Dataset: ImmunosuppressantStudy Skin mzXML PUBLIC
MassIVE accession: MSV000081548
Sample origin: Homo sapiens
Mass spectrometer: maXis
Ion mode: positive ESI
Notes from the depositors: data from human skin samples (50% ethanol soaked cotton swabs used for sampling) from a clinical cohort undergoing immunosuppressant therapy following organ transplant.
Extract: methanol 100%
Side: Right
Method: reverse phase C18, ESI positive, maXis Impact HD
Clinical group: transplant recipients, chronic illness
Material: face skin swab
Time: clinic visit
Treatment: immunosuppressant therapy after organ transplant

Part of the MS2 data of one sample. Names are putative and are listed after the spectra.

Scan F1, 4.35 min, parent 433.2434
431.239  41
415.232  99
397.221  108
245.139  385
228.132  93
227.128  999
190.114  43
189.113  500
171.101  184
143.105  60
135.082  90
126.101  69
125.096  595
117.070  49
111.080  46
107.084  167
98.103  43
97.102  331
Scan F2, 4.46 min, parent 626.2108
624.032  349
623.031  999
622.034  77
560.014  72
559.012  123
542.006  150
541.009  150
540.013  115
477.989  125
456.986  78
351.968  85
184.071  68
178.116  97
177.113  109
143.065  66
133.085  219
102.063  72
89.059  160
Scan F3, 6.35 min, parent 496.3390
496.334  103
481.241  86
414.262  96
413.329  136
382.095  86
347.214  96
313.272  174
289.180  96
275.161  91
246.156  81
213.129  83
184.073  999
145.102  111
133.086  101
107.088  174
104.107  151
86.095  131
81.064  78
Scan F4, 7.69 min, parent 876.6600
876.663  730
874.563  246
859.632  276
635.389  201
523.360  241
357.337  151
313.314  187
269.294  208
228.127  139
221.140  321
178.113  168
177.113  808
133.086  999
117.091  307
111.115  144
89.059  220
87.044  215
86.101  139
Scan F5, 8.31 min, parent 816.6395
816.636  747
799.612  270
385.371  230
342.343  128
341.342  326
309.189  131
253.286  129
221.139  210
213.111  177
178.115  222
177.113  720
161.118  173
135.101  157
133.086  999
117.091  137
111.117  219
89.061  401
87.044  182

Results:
F1 (433.2434): Ion formula probably C21H37O9+.
Fragment ions: 97.102: C7H13+ | 111.080: C7H11O+ | 117.070: C9H9+ | 125.096: C8H13O+ | 171.101: C9H15O3+ | 189.113: C9H17O4+ | 227.128: C12H19O4+ | 245.139: C12H21O5+ loss of C9H16O4 | 397.221: C21H33O7+ loss of 2 H2O | 415.232: C21H35O8+ loss of H2O
F2 (626.2108): Unknown.
F3 (496.3390): Fragments are those of a lysophosphatidylcholine. Mass fits LPC 16:0, C24H50NO7P, as [M+H]+. Branching and the place of the chain on the backbone are not determined.
Fragment ions: 104.107: C5H14NO+ | 145.102: C11H13+ | 184.073: C5H15NO4P+ | 313.272: C19H37O3+ loss of C5H14NO4P | 414.262: C18H41NO7P+ loss of C6H10
F4 (876.6600): The ion is C44H94NO15+.
Fragment ions: 87.044: C4H7O2+ | 117.091: C6H13O2+ | 133.086: C6H13O3+ | 177.113: C8H17O4+ | 221.140: C13H19NO2+• | 357.337: C22H45O3+ | 635.389: C28H59O15+ | 859.632: C44H91O15+ loss of NH3 | 876.663: C44H94NO15+ precursor
F5 (816.6395): The ion is C42H90NO13+. (p = 0.94).
Fragment ions: 87.044: C4H7O2+ | 111.117: C8H15+ | 117.091: C6H13O2+ | 133.086: C6H13O3+ | 135.101: C6H15O3+ | 161.118: C8H17O3+ | 177.113: C8H17O4+ | 213.111: C11H17O4+ | 221.139: C10H21O5+ | 309.189: C14H29O7+ | 341.342: C22H45O2+ | 385.371: C27H47N+• | 799.612: C42H87O13+ loss of NH3 | 816.636: C42H90NO13+ precursor
